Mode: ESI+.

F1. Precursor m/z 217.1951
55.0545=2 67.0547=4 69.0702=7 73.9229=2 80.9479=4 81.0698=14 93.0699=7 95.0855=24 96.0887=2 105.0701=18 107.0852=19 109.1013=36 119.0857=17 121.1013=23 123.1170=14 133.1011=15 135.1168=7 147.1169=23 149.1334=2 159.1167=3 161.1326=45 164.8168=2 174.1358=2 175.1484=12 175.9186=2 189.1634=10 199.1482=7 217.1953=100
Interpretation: Composition C16H25+; not identified further. Confidence 1.00. Eluted at 7.1 min.
Peak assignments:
- 67.0547: C5H7+
- 69.0702: C5H9+
- 81.0698: C6H9+
- 93.0699: C7H9+
- 95.0855: C7H11+
- 105.0701: C8H9+
- 107.0852: C8H11+
- 109.1013: C8H13+
- 119.0857: C9H11+ loss of C7H14
- 121.1013: C9H13+ loss of C7H12
- 123.1170: C9H15+ loss of C7H10
- 133.1011: C10H13+ loss of C6H12
- 135.1168: C10H15+ loss of C6H10
- 147.1169: C11H15+ loss of C5H10
- 149.1334: C11H17+ loss of C5H8
- 159.1167: C12H15+ loss of C4H10
- 161.1326: C12H17+ loss of C4H8
- 175.1484: C13H19+ loss of C3H6
- 189.1634: C14H21+ loss of C2H4
- 217.1953: C16H25+ precursor

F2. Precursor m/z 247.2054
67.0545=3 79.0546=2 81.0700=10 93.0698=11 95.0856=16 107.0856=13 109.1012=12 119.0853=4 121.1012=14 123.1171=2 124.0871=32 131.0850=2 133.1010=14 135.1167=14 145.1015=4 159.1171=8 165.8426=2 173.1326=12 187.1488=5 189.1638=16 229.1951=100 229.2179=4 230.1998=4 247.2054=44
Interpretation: Composition C17H27O+; not identified further. Confidence 1.00. Eluted at 7.1 min.
Ranked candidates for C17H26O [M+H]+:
- CC(=O)CC1(C)C2CC3(CC=C2C)C(C)CCC13 13%
- CCC=CCC=CCC=CCC=CCCC(C)=O (in silico) 3%
- not listed 84%
Peak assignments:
- 81.0700: C6H9+
- 93.0698: C7H9+
- 95.0856: C7H11+
- 107.0856: C8H11+
- 109.1012: C8H13+
- 119.0853: C9H11+
- 121.1012: C9H13+
- 133.1010: C10H13+
- 135.1167: C10H15+
- 159.1171: C12H15+ loss of C5H12O
- 173.1326: C13H17+ loss of C4H10O
- 187.1488: C14H19+ loss of C3H8O
- 189.1638: C14H21+ loss of C3H6O
- 229.1951: C17H25+ loss of H2O
- 247.2054: C17H27O+ precursor

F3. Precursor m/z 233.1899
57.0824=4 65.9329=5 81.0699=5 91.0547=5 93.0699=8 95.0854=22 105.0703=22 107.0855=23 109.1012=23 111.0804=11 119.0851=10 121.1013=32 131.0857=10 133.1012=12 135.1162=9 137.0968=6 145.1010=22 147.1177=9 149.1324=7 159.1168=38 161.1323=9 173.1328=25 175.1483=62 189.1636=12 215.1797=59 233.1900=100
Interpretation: Composition C16H25O+; not identified further. Confidence 1.00. Eluted at 7.1 min.
Peak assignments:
- 81.0699: C6H9+
- 91.0547: C7H7+
- 93.0699: C7H9+
- 95.0854: C7H11+
- 105.0703: C8H9+
- 107.0855: C8H11+
- 109.1012: C8H13+
- 111.0804: C7H11O+
- 119.0851: C9H11+
- 121.1013: C9H13+
- 131.0857: C10H11+
- 133.1012: C10H13+
- 135.1162: C10H15+ loss of C6H10O
- 137.0968: C9H13O+ loss of C7H12
- 145.1010: C11H13+ loss of C5H12O
- 147.1177: C11H15+ loss of C5H10O
- 149.1324: C11H17+ loss of C5H8O
- 159.1168: C12H15+ loss of C4H10O
- 161.1323: C12H17+ loss of C4H8O
- 173.1328: C13H17+ loss of C3H8O
- 175.1483: C13H19+ loss of C3H6O
- 189.1636: C14H21+ loss of C2H4O
- 215.1797: C16H23+ loss of H2O
- 233.1900: C16H25O+ precursor

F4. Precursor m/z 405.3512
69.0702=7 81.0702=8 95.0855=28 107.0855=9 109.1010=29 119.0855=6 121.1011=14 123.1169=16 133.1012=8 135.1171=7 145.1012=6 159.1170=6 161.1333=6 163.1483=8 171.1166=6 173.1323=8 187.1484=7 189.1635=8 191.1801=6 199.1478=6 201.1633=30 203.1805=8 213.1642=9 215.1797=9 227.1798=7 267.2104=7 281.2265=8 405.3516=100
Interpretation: Composition C30H45+; not identified further. Confidence 0.98. Eluted at 7.1 min.
Peak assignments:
- 69.0702: C5H9+
- 81.0702: C6H9+
- 95.0855: C7H11+
- 107.0855: C8H11+
- 109.1010: C8H13+
- 119.0855: C9H11+
- 121.1011: C9H13+
- 123.1169: C9H15+
- 133.1012: C10H13+
- 135.1171: C10H15+
- 145.1012: C11H13+
- 159.1170: C12H15+
- 161.1333: C12H17+
- 163.1483: C12H19+
- 171.1166: C13H15+
- 173.1323: C13H17+
- 187.1484: C14H19+
- 189.1635: C14H21+
- 191.1801: C14H23+
- 199.1478: C15H19+
- 201.1633: C15H21+
- 203.1805: C15H23+
- 213.1642: C16H21+
- 215.1797: C16H23+
- 227.1798: C17H23+
- 267.2104: C20H27+
- 281.2265: C21H29+
- 405.3516: C30H45+ precursor

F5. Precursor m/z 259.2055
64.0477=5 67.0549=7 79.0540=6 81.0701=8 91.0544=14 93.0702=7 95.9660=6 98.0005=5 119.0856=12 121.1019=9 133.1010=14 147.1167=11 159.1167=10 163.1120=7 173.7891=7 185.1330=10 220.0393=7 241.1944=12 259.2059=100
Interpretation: Composition C18H27O+; not identified further. Likely class: Fatty Acyls. Confidence 0.99. Eluted at 7.1 min.
Peak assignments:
- 67.0549: C5H7+
- 79.0540: C6H7+
- 81.0701: C6H9+
- 91.0544: C7H7+
- 93.0702: C7H9+
- 119.0856: C9H11+
- 121.1019: C9H13+
- 133.1010: C10H13+
- 147.1167: C11H15+
- 159.1167: C12H15+
- 163.1120: C11H15O+ loss of C7H12
- 185.1330: C14H17+ loss of C4H10O
- 241.1944: C18H25+ loss of H2O
- 259.2059: C18H27O+ precursor

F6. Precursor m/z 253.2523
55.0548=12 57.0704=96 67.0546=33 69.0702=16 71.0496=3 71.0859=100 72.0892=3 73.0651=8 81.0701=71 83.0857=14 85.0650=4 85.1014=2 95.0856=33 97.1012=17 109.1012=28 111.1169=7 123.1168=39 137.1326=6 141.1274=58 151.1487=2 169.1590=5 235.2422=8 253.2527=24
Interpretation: Composition C17H33O+; not identified further. Likely class: Fatty Acyls. Confidence 1.00. Eluted at 7.2 min.
Peak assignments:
- 55.0548: C4H7+
- 57.0704: C4H9+
- 67.0546: C5H7+
- 69.0702: C5H9+
- 71.0859: C5H11+
- 73.0651: C4H9O+
- 81.0701: C6H9+
- 83.0857: C6H11+
- 95.0856: C7H11+
- 97.1012: C7H13+
- 109.1012: C8H13+
- 111.1169: C8H15+
- 123.1168: C9H15+
- 137.1326: C10H17+
- 141.1274: C9H17O+
- 169.1590: C11H21O+ loss of C6H12
- 235.2422: C17H31+ loss of H2O
- 253.2527: C17H33O+ precursor

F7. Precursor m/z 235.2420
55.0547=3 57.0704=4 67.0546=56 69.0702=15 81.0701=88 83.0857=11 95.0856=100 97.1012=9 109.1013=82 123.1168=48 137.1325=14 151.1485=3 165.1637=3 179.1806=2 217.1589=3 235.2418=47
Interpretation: Composition C17H31+; not identified further. Confidence 1.00. Eluted at 7.2 min.
Ranked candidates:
- heptadeca-8,10-dien-7-ol, CCCCCCC=CC=CC(O)CCCCCC as [M+H-H2O]+ 8%
- heptadeca-9,11-dien-8-ol, CCCCCC=CC=CC(O)CCCCCCC as [M+H-H2O]+ 8%
- heptadeca-7,9-dien-6-ol, CCCCCCCC=CC=CC(O)CCCCC as [M+H-H2O]+ 8%
- 3Z,6Z,9Z-Heptadecatriene, CCC=CCC=CCC=CCCCCCCC as [M+H]+ 8%
- not listed 68%
Peak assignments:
- 67.0546: C5H7+
- 69.0702: C5H9+
- 81.0701: C6H9+
- 83.0857: C6H11+
- 95.0856: C7H11+
- 97.1012: C7H13+
- 109.1013: C8H13+
- 123.1168: C9H15+
- 137.1325: C10H17+ loss of C7H14
- 235.2418: C17H31+ precursor

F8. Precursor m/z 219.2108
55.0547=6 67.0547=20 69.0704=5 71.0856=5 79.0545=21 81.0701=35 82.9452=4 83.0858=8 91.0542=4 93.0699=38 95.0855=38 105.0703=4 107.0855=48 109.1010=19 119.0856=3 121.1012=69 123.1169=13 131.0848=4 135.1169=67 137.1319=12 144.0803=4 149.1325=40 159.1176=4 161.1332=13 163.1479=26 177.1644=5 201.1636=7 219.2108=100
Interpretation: Composition C16H27+; not identified further. Confidence 1.00. Eluted at 7.2 min.
Peak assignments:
- 55.0547: C4H7+
- 67.0547: C5H7+
- 69.0704: C5H9+
- 71.0856: C5H11+
- 79.0545: C6H7+
- 81.0701: C6H9+
- 83.0858: C6H11+
- 91.0542: C7H7+
- 93.0699: C7H9+
- 95.0855: C7H11+
- 105.0703: C8H9+
- 107.0855: C8H11+
- 109.1010: C8H13+
- 119.0856: C9H11+
- 121.1012: C9H13+ loss of C7H14
- 123.1169: C9H15+ loss of C7H12
- 135.1169: C10H15+ loss of C6H12
- 137.1319: C10H17+ loss of C6H10
- 149.1325: C11H17+ loss of C5H10
- 161.1332: C12H17+ loss of C4H10
- 163.1479: C12H19+ loss of C4H8
- 177.1644: C13H21+ loss of C3H6
- 219.2108: C16H27+ precursor

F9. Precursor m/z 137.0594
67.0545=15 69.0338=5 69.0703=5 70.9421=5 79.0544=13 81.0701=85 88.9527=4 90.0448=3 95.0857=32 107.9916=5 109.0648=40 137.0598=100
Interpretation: Composition C8H9O2+; not identified further. Confidence 1.00. Eluted at 7.3 min.
Peak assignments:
- 67.0545: C5H7+ loss of C3H2O2
- 69.0338: C4H5O+ loss of C4H4O
- 79.0544: C6H7+ loss of C2H2O2
- 81.0701: C6H9+ loss of C2O2
- 109.0648: C7H9O+ loss of CO
- 137.0598: C8H9O2+ precursor

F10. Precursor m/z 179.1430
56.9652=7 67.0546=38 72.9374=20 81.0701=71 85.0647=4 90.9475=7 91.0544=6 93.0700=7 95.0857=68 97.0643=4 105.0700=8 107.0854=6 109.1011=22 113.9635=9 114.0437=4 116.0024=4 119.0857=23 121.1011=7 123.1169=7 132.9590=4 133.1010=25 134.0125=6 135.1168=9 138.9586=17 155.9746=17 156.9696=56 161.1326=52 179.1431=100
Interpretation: Composition C12H19O+; not identified further. Confidence 1.00. Eluted at 7.5 min.
Peak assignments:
- 67.0546: C5H7+
- 81.0701: C6H9+ loss of C6H10O
- 85.0647: C5H9O+ loss of C7H10
- 91.0544: C7H7+ loss of C5H12O
- 93.0700: C7H9+ loss of C5H10O
- 95.0857: C7H11+ loss of C5H8O
- 97.0643: C6H9O+ loss of C6H10
- 105.0700: C8H9+ loss of C4H10O
- 107.0854: C8H11+ loss of C4H8O
- 109.1011: C8H13+ loss of C4H6O
- 119.0857: C9H11+ loss of C3H8O
- 121.1011: C9H13+ loss of C3H6O
- 123.1169: C9H15+ loss of C3H4O
- 133.1010: C10H13+ loss of C2H6O
- 135.1168: C10H15+ loss of C2H4O
- 161.1326: C12H17+ loss of H2O
- 179.1431: C12H19O+ precursor

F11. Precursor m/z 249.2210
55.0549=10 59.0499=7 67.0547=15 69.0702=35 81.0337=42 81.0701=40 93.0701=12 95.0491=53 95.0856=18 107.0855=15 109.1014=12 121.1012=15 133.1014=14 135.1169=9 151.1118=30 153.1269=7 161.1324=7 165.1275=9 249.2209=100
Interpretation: Composition C17H29O+; not identified further. Confidence 1.00. Eluted at 7.6 min.
Peak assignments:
- 55.0549: C4H7+
- 59.0499: C3H7O+
- 67.0547: C5H7+
- 69.0702: C5H9+
- 81.0337: C5H5O+
- 81.0701: C6H9+
- 93.0701: C7H9+
- 95.0491: C6H7O+
- 95.0856: C7H11+
- 107.0855: C8H11+
- 109.1014: C8H13+
- 121.1012: C9H13+
- 133.1014: C10H13+
- 135.1169: C10H15+
- 151.1118: C10H15O+ loss of C7H14
- 153.1269: C10H17O+ loss of C7H12
- 161.1324: C12H17+ loss of C5H12O
- 165.1275: C11H17O+ loss of C6H12
- 249.2209: C17H29O+ precursor

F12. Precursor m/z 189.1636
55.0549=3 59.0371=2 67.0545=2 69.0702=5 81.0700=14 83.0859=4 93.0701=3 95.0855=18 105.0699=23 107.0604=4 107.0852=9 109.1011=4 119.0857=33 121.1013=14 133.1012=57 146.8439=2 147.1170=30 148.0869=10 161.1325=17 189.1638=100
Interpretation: Composition C14H21+; not identified further. Confidence 1.00. Eluted at 7.9 min.
Peak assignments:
- 55.0549: C4H7+
- 69.0702: C5H9+
- 81.0700: C6H9+
- 83.0859: C6H11+
- 93.0701: C7H9+ loss of C7H12
- 95.0855: C7H11+ loss of C7H10
- 105.0699: C8H9+ loss of C6H12
- 107.0852: C8H11+ loss of C6H10
- 109.1011: C8H13+ loss of C6H8
- 119.0857: C9H11+ loss of C5H10
- 121.1013: C9H13+ loss of C5H8
- 133.1012: C10H13+ loss of C4H8
- 147.1170: C11H15+ loss of C3H6
- 161.1325: C12H17+ loss of C2H4
- 189.1638: C14H21+ precursor

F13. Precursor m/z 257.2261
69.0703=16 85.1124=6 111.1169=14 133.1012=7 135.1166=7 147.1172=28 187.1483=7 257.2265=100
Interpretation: Composition C19H29+; not identified further. Confidence 0.98. Eluted at 7.9 min.
Peak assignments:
- 69.0703: C5H9+
- 111.1169: C8H15+
- 133.1012: C10H13+
- 135.1166: C10H15+
- 147.1172: C11H15+
- 187.1483: C14H19+ loss of C5H10
- 257.2265: C19H29+ precursor

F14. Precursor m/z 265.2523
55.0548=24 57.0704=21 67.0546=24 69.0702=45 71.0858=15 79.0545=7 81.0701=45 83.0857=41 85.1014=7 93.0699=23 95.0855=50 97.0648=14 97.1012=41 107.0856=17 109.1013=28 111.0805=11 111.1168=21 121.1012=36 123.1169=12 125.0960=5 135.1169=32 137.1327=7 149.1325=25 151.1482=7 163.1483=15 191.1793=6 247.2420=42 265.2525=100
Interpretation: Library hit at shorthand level: FA 18:1 | C18H34O2 | [M+H-H2O]+. The chain is known only by its carbons and double bonds. Eluted at 8.0 min.
Peak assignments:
- 55.0548: C4H7+
- 57.0704: C4H9+
- 67.0546: C5H7+
- 69.0702: C5H9+
- 71.0858: C5H11+
- 79.0545: C6H7+
- 81.0701: C6H9+
- 83.0857: C6H11+
- 85.1014: C6H13+
- 93.0699: C7H9+
- 95.0855: C7H11+
- 97.0648: C6H9O+
- 97.1012: C7H13+
- 107.0856: C8H11+
- 109.1013: C8H13+
- 111.0805: C7H11O+
- 111.1168: C8H15+
- 121.1012: C9H13+
- 123.1169: C9H15+
- 125.0960: C8H13O+
- 135.1169: C10H15+
- 137.1327: C10H17+
- 149.1325: C11H17+
- 151.1482: C11H19+
- 163.1483: C12H19+
- 191.1793: C14H23+ loss of C4H10O
- 247.2420: C18H31+ loss of H2O
- 265.2525: C18H33O+ precursor

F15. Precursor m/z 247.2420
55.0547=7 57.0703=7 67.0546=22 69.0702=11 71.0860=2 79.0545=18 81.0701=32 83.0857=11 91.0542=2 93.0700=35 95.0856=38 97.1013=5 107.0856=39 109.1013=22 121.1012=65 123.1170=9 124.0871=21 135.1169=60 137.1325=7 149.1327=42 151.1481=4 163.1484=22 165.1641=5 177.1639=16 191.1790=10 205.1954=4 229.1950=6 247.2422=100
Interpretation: Composition C18H31+; not identified further. Confidence 1.00. Eluted at 8.0 min.
Peak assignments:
- 55.0547: C4H7+
- 57.0703: C4H9+
- 67.0546: C5H7+
- 69.0702: C5H9+
- 79.0545: C6H7+
- 81.0701: C6H9+
- 83.0857: C6H11+
- 93.0700: C7H9+
- 95.0856: C7H11+
- 97.1013: C7H13+
- 107.0856: C8H11+
- 109.1013: C8H13+
- 121.1012: C9H13+
- 123.1170: C9H15+
- 135.1169: C10H15+
- 137.1325: C10H17+
- 149.1327: C11H17+ loss of C7H14
- 151.1481: C11H19+ loss of C7H12
- 163.1484: C12H19+ loss of C6H12
- 165.1641: C12H21+ loss of C6H10
- 177.1639: C13H21+ loss of C5H10
- 191.1790: C14H23+ loss of C4H8
- 205.1954: C15H25+ loss of C3H6
- 247.2422: C18H31+ precursor

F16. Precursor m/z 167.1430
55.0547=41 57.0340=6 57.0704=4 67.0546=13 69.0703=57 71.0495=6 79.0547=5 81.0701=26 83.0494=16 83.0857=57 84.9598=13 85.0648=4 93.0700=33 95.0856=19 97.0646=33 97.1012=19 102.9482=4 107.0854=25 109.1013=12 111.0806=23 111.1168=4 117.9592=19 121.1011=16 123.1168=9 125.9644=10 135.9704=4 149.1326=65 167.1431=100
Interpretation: Composition C11H19O+; not identified further. Confidence 1.00. Eluted at 8.0 min.
Peak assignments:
- 55.0547: C4H7+
- 57.0340: C3H5O+
- 57.0704: C4H9+
- 67.0546: C5H7+
- 69.0703: C5H9+ loss of C6H10O
- 71.0495: C4H7O+ loss of C7H12
- 79.0547: C6H7+ loss of C5H12O
- 81.0701: C6H9+ loss of C5H10O
- 83.0494: C5H7O+ loss of C6H12
- 83.0857: C6H11+ loss of C5H8O
- 85.0648: C5H9O+ loss of C6H10
- 93.0700: C7H9+ loss of C4H10O
- 95.0856: C7H11+ loss of C4H8O
- 97.0646: C6H9O+ loss of C5H10
- 97.1012: C7H13+ loss of C4H6O
- 107.0854: C8H11+ loss of C3H8O
- 109.1013: C8H13+ loss of C3H6O
- 111.0806: C7H11O+ loss of C4H8
- 111.1168: C8H15+ loss of C3H4O
- 121.1011: C9H13+ loss of C2H6O
- 123.1168: C9H15+ loss of C2H4O
- 149.1326: C11H17+ loss of H2O
- 167.1431: C11H19O+ precursor

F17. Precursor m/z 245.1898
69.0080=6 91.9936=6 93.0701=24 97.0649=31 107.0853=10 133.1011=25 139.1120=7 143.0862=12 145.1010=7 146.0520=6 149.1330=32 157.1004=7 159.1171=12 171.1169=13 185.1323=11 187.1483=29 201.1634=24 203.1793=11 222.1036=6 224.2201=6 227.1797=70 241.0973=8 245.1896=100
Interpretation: Composition C17H25O+; not identified further. Confidence 1.00. Eluted at 8.1 min.
Peak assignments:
- 93.0701: C7H9+
- 97.0649: C6H9O+
- 107.0853: C8H11+
- 133.1011: C10H13+
- 139.1120: C9H15O+
- 143.0862: C11H11+
- 145.1010: C11H13+
- 149.1330: C11H17+ loss of C6H8O
- 157.1004: C12H13+ loss of C5H12O
- 159.1171: C12H15+ loss of C5H10O
- 171.1169: C13H15+ loss of C4H10O
- 185.1323: C14H17+ loss of C3H8O
- 187.1483: C14H19+ loss of C3H6O
- 201.1634: C15H21+ loss of C2H4O
- 203.1793: C15H23+ loss of C2H2O
- 227.1797: C17H23+ loss of H2O
- 245.1896: C17H25O+ precursor

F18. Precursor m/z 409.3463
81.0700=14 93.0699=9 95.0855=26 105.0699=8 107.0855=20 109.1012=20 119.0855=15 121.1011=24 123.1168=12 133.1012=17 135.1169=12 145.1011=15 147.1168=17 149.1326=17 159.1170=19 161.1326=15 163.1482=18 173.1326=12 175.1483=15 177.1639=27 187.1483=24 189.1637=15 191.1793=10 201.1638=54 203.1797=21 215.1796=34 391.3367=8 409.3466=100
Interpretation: Composition C29H45O+; not identified further. Confidence 1.00. Eluted at 8.1 min.
Peak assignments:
- 81.0700: C6H9+
- 93.0699: C7H9+
- 95.0855: C7H11+
- 105.0699: C8H9+
- 107.0855: C8H11+
- 109.1012: C8H13+
- 119.0855: C9H11+
- 121.1011: C9H13+
- 123.1168: C9H15+
- 133.1012: C10H13+
- 135.1169: C10H15+
- 145.1011: C11H13+
- 147.1168: C11H15+
- 149.1326: C11H17+
- 159.1170: C12H15+
- 161.1326: C12H17+
- 163.1482: C12H19+
- 173.1326: C13H17+
- 175.1483: C13H19+
- 177.1639: C13H21+
- 187.1483: C14H19+
- 189.1637: C14H21+
- 191.1793: C14H23+
- 201.1638: C15H21+
- 203.1797: C15H23+
- 215.1796: C16H23+
- 391.3367: C29H43+ loss of H2O
- 409.3466: C29H45O+ precursor

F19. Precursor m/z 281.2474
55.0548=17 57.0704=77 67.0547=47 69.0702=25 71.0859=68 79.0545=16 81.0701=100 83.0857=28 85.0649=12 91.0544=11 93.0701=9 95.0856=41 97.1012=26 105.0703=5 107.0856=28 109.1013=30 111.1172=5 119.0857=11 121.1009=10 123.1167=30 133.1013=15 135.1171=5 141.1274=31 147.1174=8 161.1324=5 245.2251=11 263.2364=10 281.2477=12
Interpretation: Composition C18H33O2+; not identified further. Likely class: Fatty Acyls. Confidence 1.00. Eluted at 8.1 min.
Peak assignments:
- 55.0548: C4H7+
- 57.0704: C4H9+
- 67.0547: C5H7+
- 69.0702: C5H9+
- 71.0859: C5H11+
- 79.0545: C6H7+
- 81.0701: C6H9+
- 83.0857: C6H11+
- 85.0649: C5H9O+
- 91.0544: C7H7+
- 93.0701: C7H9+
- 95.0856: C7H11+
- 97.1012: C7H13+
- 105.0703: C8H9+
- 107.0856: C8H11+
- 109.1013: C8H13+
- 111.1172: C8H15+
- 119.0857: C9H11+
- 121.1009: C9H13+
- 123.1167: C9H15+
- 133.1013: C10H13+
- 135.1171: C10H15+
- 141.1274: C9H17O+
- 147.1174: C11H15+
- 263.2364: C18H31O+ loss of H2O
- 281.2477: C18H33O2+ precursor

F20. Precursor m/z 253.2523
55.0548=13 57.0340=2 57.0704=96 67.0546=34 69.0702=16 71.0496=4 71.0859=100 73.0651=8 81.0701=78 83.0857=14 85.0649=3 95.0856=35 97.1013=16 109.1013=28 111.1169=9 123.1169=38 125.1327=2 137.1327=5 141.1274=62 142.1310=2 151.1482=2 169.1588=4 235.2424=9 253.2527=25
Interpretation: Composition C17H33O+; not identified further. Likely class: Fatty Acyls. Confidence 1.00. Eluted at 8.1 min.
Peak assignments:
- 55.0548: C4H7+
- 57.0704: C4H9+
- 67.0546: C5H7+
- 69.0702: C5H9+
- 71.0859: C5H11+
- 73.0651: C4H9O+
- 81.0701: C6H9+
- 83.0857: C6H11+
- 95.0856: C7H11+
- 97.1013: C7H13+
- 109.1013: C8H13+
- 111.1169: C8H15+
- 123.1169: C9H15+
- 137.1327: C10H17+
- 141.1274: C9H17O+
- 169.1588: C11H21O+ loss of C6H12
- 235.2424: C17H31+ loss of H2O
- 253.2527: C17H33O+ precursor

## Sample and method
Sample origin: Mus musculus
Mass spectrometer: Q Exactive
Preparation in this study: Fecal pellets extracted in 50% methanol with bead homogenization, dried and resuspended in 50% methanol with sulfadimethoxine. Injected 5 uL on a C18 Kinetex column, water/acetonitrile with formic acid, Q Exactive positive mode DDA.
Strain: C57BL/6N
Method: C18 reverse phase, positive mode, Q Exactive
Treatment: vehicle (borate-buffered saline)
Time: day -1
Material: feces
Setting: chronic disruption of rhythms
Latitude and longitude as deposited: 40.10 N, 107.25 W
Social defeat: SHC
Data set: ONR Primary - Stool
Tags: GNPS, stool, sleep, metabolomics
